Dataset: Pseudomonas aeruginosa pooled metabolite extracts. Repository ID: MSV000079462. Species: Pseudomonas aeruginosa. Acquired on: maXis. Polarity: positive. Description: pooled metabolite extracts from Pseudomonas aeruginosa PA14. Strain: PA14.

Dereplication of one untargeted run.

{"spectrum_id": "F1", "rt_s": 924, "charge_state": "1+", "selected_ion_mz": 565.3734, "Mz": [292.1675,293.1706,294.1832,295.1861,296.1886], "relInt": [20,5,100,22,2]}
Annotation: Composition C36H50N2NaO2+; not identified further. Confidence 0.98.

{"spectrum_id": "F2", "rt_s": 929, "charge_state": "1+", "selected_ion_mz": 286.1772, "Mz": [144.0443,159.0680,162.0547,172.0758,175.0622,186.0548,186.0909,188.0709,270.1853,286.1803], "relInt": [10,87,50,18,21,11,11,7,10,100], "ann": ["C9H6NO+","C10H9NO+•","C9H8NO2+","C11H10NO+","C10H9NO2+•","C11H8NO2+","C12H12NO+","C11H10NO2+ loss of C7H14","","C18H24NO2+ precursor"]}
Annotation: Ion C18H24NO2+, likely [M+H]+ of C18H23NO2; structure open. Confidence 0.96.
Ranked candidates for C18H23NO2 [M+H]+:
0.34 1-hydroxy-2-(non-1-en-1-yl)quinolin-4-one, CCCCCCCC=Cc1cc(=O)c2ccccc2n1O
0.66 not listed

{"spectrum_id": "F3", "rt_s": 939, "charge_state": "1+", "selected_ion_mz": 300.1947, "Mz": [158.0596,159.0678,162.0548,172.0754,174.0548,184.0752,185.0826,198.0908,226.1229,240.1386,300.1954], "relInt": [4,7,4,6,4,5,5,15,3,4,100], "ann": ["C10H8NO+","C10H9NO+•","C9H8NO2+","C11H10NO+","C10H8NO2+","C12H10NO+","C12H11NO+•","C13H12NO+","C15H16NO+ loss of C4H10O","C16H18NO+ loss of C3H8O","C19H26NO2+ precursor"]}
Annotation: Formula C19H25NO2 ([M+H]+), rings plus double bonds: 8. No structure assigned.

{"spectrum_id": "F4", "rt_s": 942, "charge_state": "1+", "selected_ion_mz": 312.1948, "Mz": [158.0598,159.0676,160.0745,172.0755,175.0625,184.0755,185.0826,186.0878,188.0704,196.0755,198.0910,199.0977,224.1064,312.1957], "relInt": [5,19,5,12,7,100,58,9,13,12,16,8,6,75], "ann": ["C10H8NO+","C10H9NO+•","C10H10NO+","C11H10NO+","","C12H10NO+","C12H11NO+•","","C11H10NO2+","C13H10NO+","C13H12NO+","","C15H14NO+ loss of C5H12O","C20H26NO2+ precursor"]}
Annotation: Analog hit: a known compound | CCCCCC=CCc1c(C)c(O)c2ccccc2[n+]1[O-] | [M+H]+ | delta +26.0157 | +C2H2. So [M+H]+ of C20H25NO2. The formula is firmer than the structure.

{"spectrum_id": "F5", "rt_s": 958, "charge_state": "1+", "selected_ion_mz": 314.2091, "Mz": [159.0681,160.0753,162.0553,172.0761,174.0553,175.0626,184.0759,186.0916,188.0710,198.0916,202.0867,216.1025,296.2018,314.2123], "relInt": [19,8,8,17,7,4,5,4,4,5,4,7,10,100], "ann": ["C10H9NO+•","C10H10NO+","C9H8NO2+","C11H10NO+","C10H8NO2+","C10H9NO2+•","C12H10NO+","C12H12NO+","C11H10NO2+","C13H12NO+","C12H12NO2+","C13H14NO2+ loss of C7H14","C20H26NO+ loss of H2O","C20H28NO2+ precursor"]}
Annotation: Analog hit: a known compound | CCCCCC=CCc1c(C)c(O)c2ccccc2[n+]1[O-] | [M+H]+ | delta +28.0313 | +C2H4. So [M+H]+ of C20H27NO2. The scaffold is a hypothesis.

{"spectrum_id": "F6", "rt_s": 973, "charge_state": "1+", "selected_ion_mz": 284.1991, "Mz": [159.0676,172.0755,175.0625,184.0751,185.0832,186.0548,186.0901,284.2012], "relInt": [4,4,2,5,9,3,3,100], "ann": ["C10H9NO+•","C11H10NO+","","C12H10NO+","C12H11NO+•","","C12H12NO+ loss of C7H14","C19H26NO+ precursor"]}
Annotation: The ion is best explained as C19H26NO+.

{"spectrum_id": "F7", "rt_s": 988, "charge_state": "1+", "selected_ion_mz": 314.2104, "Mz": [159.0680,160.0753,162.0551,172.0759,174.0551,184.0758,185.0833,188.0707,198.0917,199.0969,212.1071,226.1230,240.1385,314.2121], "relInt": [5,3,4,3,3,4,3,2,11,2,2,2,2,100], "ann": ["C10H9NO+•","C10H10NO+","C9H8NO2+","C11H10NO+","C10H8NO2+","C12H10NO+","C12H11NO+•","C11H10NO2+","C13H12NO+","","C14H14NO+","C15H16NO+ loss of C5H12O","C16H18NO+ loss of C4H10O","C20H28NO2+ precursor"]}
Annotation: Ion C20H28NO2+; neutral C20H27NO2, RDBE 8; structure open.

{"spectrum_id": "F8", "rt_s": 996, "charge_state": "1+", "selected_ion_mz": 296.1994, "Mz": [159.0676,160.0741,172.0753,183.0675,184.0750,185.0819,196.0756,197.0828,198.0909,210.0911,211.0987,212.1040,224.1071,296.2010], "relInt": [5,1,2,7,7,2,2,2,2,5,10,2,1,100], "ann": ["C10H9NO+•","","C11H10NO+","C12H9NO+•","C12H10NO+","","C13H10NO+","C13H11NO+•","C13H12NO+ loss of C7H14","C14H12NO+ loss of C6H14","C14H13NO+•","","C15H14NO+ loss of C5H12","C20H26NO+ precursor"]}
Annotation: Formula only (level 4): ion C20H26NO+; adduct uncertain.

{"spectrum_id": "F9", "rt_s": 998, "charge_state": "1+", "selected_ion_mz": 480.3057, "Mz": [95.0856,109.1012,155.0101,216.0629,265.2511,308.2954,339.2893,340.2917,341.2961], "relInt": [5,4,7,3,4,11,100,25,3], "ann": ["C7H11+","","C3H8O5P+","","C18H33O+","C20H38NO+","C21H39O3+","",""]}
Annotation: Lipid: LPE 18:1 (C23H46NO7P, [M+H]+).

{"spectrum_id": "F10", "rt_s": 1003, "charge_state": "1+", "selected_ion_mz": 298.2149, "Mz": [158.0599,159.0679,160.0739,172.0757,173.0816,184.0754,185.0830,186.0911,199.0989,200.1066,298.2169], "relInt": [1,11,2,5,1,1,1,1,1,1,100], "ann": ["C10H8NO+","C10H9NO+•","","C11H10NO+","","C12H10NO+","","C12H12NO+","","C13H14NO+ loss of C7H14","C20H28NO+ precursor"]}
Annotation: C20H27NO, [M+H]+: CCCCCCCCC=CCc1cc(=O)c2ccccc2[nH]1 or an isomer (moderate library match). Chain, branch and double-bond positions are not determined.

{"spectrum_id": "F11", "rt_s": 1004, "charge_state": "1+", "selected_ion_mz": 328.2257, "Mz": [159.0680,160.0750,162.0548,172.0758,174.0553,175.0621,184.0755,186.0912,188.0707,198.0912,202.0865,216.1021,310.2170,328.2276], "relInt": [18,6,7,25,5,5,4,4,6,4,6,6,8,100], "ann": ["C10H9NO+•","C10H10NO+","C9H8NO2+","C11H10NO+","C10H8NO2+","C10H9NO2+•","C12H10NO+","C12H12NO+","C11H10NO2+","C13H12NO+","C12H12NO2+","C13H14NO2+","C21H28NO+ loss of H2O","C21H30NO2+ precursor"]}
Annotation: Level 3: related to the [M+H]+ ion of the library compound, CCCCCC=CCc1c(C)c(O)c2ccccc2[n+]1[O-], with +C3H6 (+42.0470 Da). Likely C21H29NO2, observed as [M+H]+. The scaffold is a hypothesis.

{"spectrum_id": "F12", "rt_s": 1012, "charge_state": "1+", "selected_ion_mz": 312.2305, "Mz": [159.0677,160.0747,172.0756,173.0805,186.0910,199.0982,200.1069,214.1219,228.1373,312.2324], "relInt": [11,3,13,2,3,1,1,1,1,100], "ann": ["C10H9NO+•","C10H10NO+","C11H10NO+","","C12H12NO+","","C13H14NO+","C14H16NO+ loss of C7H14","C15H18NO+ loss of C6H12","C21H30NO+ precursor"]}
Annotation: Ion C21H30NO+, likely [M+H]+ of C21H29NO; structure open. Likely class: Quinolines and derivatives. Confidence 0.96.
Ranked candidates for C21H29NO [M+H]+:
0.08 2-(3'-(2'-hexylcyclopropyl)propyl)-4-hydroxyquinoline, CCCCCCC1CC1CCCc1cc(=O)c2ccccc2[nH]1
0.07 CCCCCCCCCC=CCc1cc(=O)c2ccccc2[nH]1 (in silico)
0.85 not listed

{"spectrum_id": "F13", "rt_s": 1016, "charge_state": "1+", "selected_ion_mz": 310.2155, "Mz": [159.0677,160.0754,172.0756,184.0763,185.0831,186.0906,198.0907,310.2168], "relInt": [19,4,29,6,7,6,4,100], "ann": ["C10H9NO+•","C10H10NO+","C11H10NO+","C12H10NO+","C12H11NO+•","C12H12NO+","C13H12NO+","C21H28NO+ precursor"]}
Annotation: Ion C21H28NO+, likely [M+H]+ of C21H27NO; structure open. Confidence 0.82.
Ranked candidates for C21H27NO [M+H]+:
0.12 CCCCCC=CCC=CCCc1cc(=O)c2ccccc2[nH]1 (in silico)
0.03 1-methyl-2-undeca-1,5-dienylquinolin-4-one, CCCCCC=CCCC=Cc1cc(=O)c2ccccc2n1C
0.85 not listed

{"spectrum_id": "F14", "rt_s": 1019, "charge_state": "1+", "selected_ion_mz": 340.2259, "Mz": [158.0599,159.0678,160.0753,162.0545,172.0758,176.0706,184.0756,185.0829,186.0550,196.0759,198.0912,214.0864,238.1227,340.2276], "relInt": [3,10,7,3,6,4,7,5,8,4,8,6,4,100], "ann": ["C10H8NO+","C10H9NO+•","C10H10NO+","C9H8NO2+","C11H10NO+","C10H10NO2+","C12H10NO+","C12H11NO+•","C11H8NO2+","C13H10NO+","C13H12NO+","","C16H16NO+","C22H30NO2+ precursor"]}
Annotation: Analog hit: a known compound | CCCCCC=CCc1c(C)c(O)c2ccccc2[n+]1[O-] | [M+H]+ | delta +54.0470 | +C4H6. Ion C22H30NO2+, neutral C22H29NO2. The link is tentative.

{"spectrum_id": "F15", "rt_s": 1026, "charge_state": "1+", "selected_ion_mz": 298.2154, "Mz": [159.0683,160.0741,172.0762,173.0827,184.0762,185.0839,186.0906,298.2175], "relInt": [4,1,3,1,5,10,4,100], "ann": ["C10H9NO+•","","C11H10NO+","","C12H10NO+","C12H11NO+•","C12H12NO+","C20H28NO+ precursor"]}
Annotation: Precursor ion composition C20H28NO+; no structure assigned.

{"spectrum_id": "F16", "rt_s": 1035, "charge_state": "1+", "selected_ion_mz": 324.2307, "Mz": [95.0856,159.0676,160.0749,172.0756,184.0753,185.0816,186.2215,198.0912,199.0990,200.1036,324.2328], "relInt": [1,5,3,3,5,1,4,6,24,4,100], "ann": ["","C10H9NO+•","C10H10NO+","C11H10NO+","C12H10NO+","","","C13H12NO+","C13H13NO+•","","C22H30NO+ precursor"]}
Annotation: Composition C22H30NO+; not identified further. Confidence 1.00.

{"spectrum_id": "F17", "rt_s": 1056, "charge_state": "1+", "selected_ion_mz": 324.2319, "Mz": [95.0855,159.0679,160.0756,172.0758,173.0822,184.0755,185.0832,186.0907,198.0914,199.0970,212.1067,225.1145,226.1219,324.2325], "relInt": [1,6,9,9,1,3,4,2,10,2,1,1,1,100], "ann": ["C7H11+","C10H9NO+•","C10H10NO+","C11H10NO+","C11H11NO+•","C12H10NO+","C12H11NO+•","C12H12NO+","C13H12NO+","","C14H14NO+","C15H15NO+•","C15H16NO+ loss of C7H14","C22H30NO+ precursor"]}
Annotation: Composition C22H30NO+; not identified further. Confidence 1.00.

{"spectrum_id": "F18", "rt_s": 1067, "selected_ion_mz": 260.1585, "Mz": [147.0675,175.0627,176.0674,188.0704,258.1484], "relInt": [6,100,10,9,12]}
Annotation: No annotation.

{"spectrum_id": "F19", "rt_s": 1086, "charge_state": "1+", "selected_ion_mz": 553.3303, "Mz": [169.0470,187.0584,211.1306,212.1334,357.1890,358.1920,407.2776,408.2798,409.2842,553.3359], "relInt": [6,5,48,4,44,8,58,11,3,100], "ann": ["C6H10NaO4+","C6H12NaO5+","C10H20NaO3+","","","","C22H40NaO5+","","","C28H50NaO9+ precursor"]}
Annotation: Ion C28H50NaO9+, likely [M+Na]+ of C28H50O9; structure open. Likely class: Fatty Acyls. Confidence 0.99.
Ranked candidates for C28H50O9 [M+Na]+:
0.12 CCCCCCC=CCC(CC(=O)OC(CCCCCCC)CC(=O)O)OC1OC(C)C(O)C(O)C1O
0.11 CCCCCCCC=CC(CC(=O)O)OC(=O)CC(CCCCCCC)OC1OC(C)C(O)C(O)C1O (in silico)
0.77 not listed

{"spectrum_id": "F20", "rt_s": 1108, "charge_state": "1+", "selected_ion_mz": 727.4185, "Mz": [239.1616,315.1056,316.1081,333.1154,385.2195,435.3090,436.3121,531.2764,532.2817,581.3672,582.3697,727.4255], "relInt": [12,36,6,5,5,64,13,20,7,22,9,100], "ann": ["C12H24NaO3+","","","","","","","","","","","C36H64NaO13+ precursor"]}
Annotation: Ion C36H64NaO13+, likely [M+Na]+ of C36H64O13; structure open. Confidence 0.91.
Ranked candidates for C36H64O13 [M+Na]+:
0.11 CCCCCCCC=CC(CC(=O)O)OC(=O)CC(CCCCCCCCC)OC1OC(C)C(O)C(O)C1OC1OC(C)C(O)C(O)C1O (in silico)
0.89 not listed

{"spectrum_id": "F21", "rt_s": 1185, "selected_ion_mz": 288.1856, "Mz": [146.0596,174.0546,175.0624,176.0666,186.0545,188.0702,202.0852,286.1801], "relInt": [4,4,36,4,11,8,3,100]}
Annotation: Unknown.

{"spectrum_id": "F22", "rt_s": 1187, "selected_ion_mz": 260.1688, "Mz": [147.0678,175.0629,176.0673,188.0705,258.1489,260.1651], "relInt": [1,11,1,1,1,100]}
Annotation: Unassigned.

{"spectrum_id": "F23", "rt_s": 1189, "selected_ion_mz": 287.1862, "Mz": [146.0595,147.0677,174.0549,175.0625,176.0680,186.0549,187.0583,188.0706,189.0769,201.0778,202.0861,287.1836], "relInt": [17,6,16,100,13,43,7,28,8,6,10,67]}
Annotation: No confident match or formula.

{"spectrum_id": "F24", "rt_s": 1224, "charge_state": "1+", "selected_ion_mz": 122.0952, "Mz": [82.0650,106.0651,107.0729,122.0964], "relInt": [5,7,11,100], "ann": ["C5H8N+ loss of C3H4","C7H8N+ loss of CH4","C7H9N+•","C8H12N+ precursor"]}
Annotation: Ion C8H12N+, likely [M+H]+ of C8H11N; structure open. Likely class: Pyridines and derivatives. Confidence 0.91.
Ranked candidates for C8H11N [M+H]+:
0.34 2,4,6-Trimethylpyridine, Cc1cc(C)nc(C)c1
0.03 2,3,6-trimethylpyridine, Cc1ccc(C)c(C)n1
0.63 not listed

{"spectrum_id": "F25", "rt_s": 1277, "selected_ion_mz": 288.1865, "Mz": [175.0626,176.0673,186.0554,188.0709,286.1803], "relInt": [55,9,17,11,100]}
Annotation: Unassigned.

{"spectrum_id": "F26", "rt_s": 1289, "charge_state": "1+", "selected_ion_mz": 122.0965, "Mz": [79.0543,82.0651,106.0653,107.0731,122.0966], "relInt": [2,4,5,14,100], "ann": ["C6H7+ loss of C2H5N","C5H8N+ loss of C3H4","C7H8N+ loss of CH4","C7H9N+•","C8H12N+ precursor"]}
Annotation: Ion C8H12N+, likely [M+H]+ of C8H11N; structure open. Likely class: Pyridines and derivatives. Confidence 0.91.
Ranked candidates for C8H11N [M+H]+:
0.34 2,4,6-Trimethylpyridine, Cc1cc(C)nc(C)c1
0.03 2,3,6-trimethylpyridine, Cc1ccc(C)c(C)n1
0.63 not listed

{"spectrum_id": "F27", "rt_s": 1314, "charge_state": "1+", "selected_ion_mz": 123.0904, "Mz": [79.0541,82.0647,106.0654,107.0729,121.0887,123.0918], "relInt": [2,4,6,13,5,100], "ann": ["C6H7+ loss of CH4N2","C5H8N+ loss of C2H3N","C7H8N+ loss of NH3","C7H9N+•","",""]}
Annotation: Composition C7H11N2+; not identified further. Confidence 0.91.

{"spectrum_id": "F28", "rt_s": 1354, "charge_state": "1+", "selected_ion_mz": 123.0932, "Mz": [82.0653,106.0653,107.0732,121.0887,123.0921], "relInt": [4,6,14,5,100], "ann": ["C5H8N+ loss of C2H3N","C7H8N+ loss of NH3","C7H9N+•","",""]}
Annotation: Composition C7H11N2+; not identified further. Confidence 0.91.

{"spectrum_id": "F29", "rt_s": 1451, "charge_state": "1+", "selected_ion_mz": 136.1112, "Mz": [120.0804,121.0885,122.0834,134.0965,136.1122], "relInt": [5,39,7,11,100], "ann": ["C8H10N+ loss of CH4","C8H11N+•","","","C9H14N+ precursor"]}
Annotation: Composition C9H14N+; not identified further. Confidence 1.00.

{"spectrum_id": "F30", "rt_s": 1488, "charge_state": "1+", "selected_ion_mz": 136.1127, "Mz": [120.0805,121.0887,122.0839,134.0963,136.1122], "relInt": [6,42,6,10,100], "ann": ["C8H10N+ loss of CH4","C8H11N+•","","","C9H14N+ precursor"]}
Annotation: Composition C9H14N+; not identified further. Likely class: Pyridines and derivatives. Confidence 1.00.

{"spectrum_id": "F31", "rt_s": 1516, "charge_state": "1+", "selected_ion_mz": 150.1262, "Mz": [121.0889,134.0965,135.1044,136.1082,148.1122,150.1280], "relInt": [7,7,51,5,11,100], "ann": ["C8H11N+•","C9H12N+ loss of CH4","C9H13N+•","","","C10H16N+ precursor"]}
Annotation: Composition C10H16N+; not identified further. Confidence 0.91.

{"spectrum_id": "F32", "rt_s": 1559, "charge_state": "1+", "selected_ion_mz": 150.1277, "Mz": [120.0815,121.0882,134.0964,135.1044,148.1116,150.1277], "relInt": [5,7,6,57,9,100], "ann": ["C8H10N+ loss of C2H6","C8H11N+•","C9H12N+ loss of CH4","C9H13N+•","","C10H16N+ precursor"]}
Annotation: Composition C10H16N+; not identified further. Confidence 0.98.
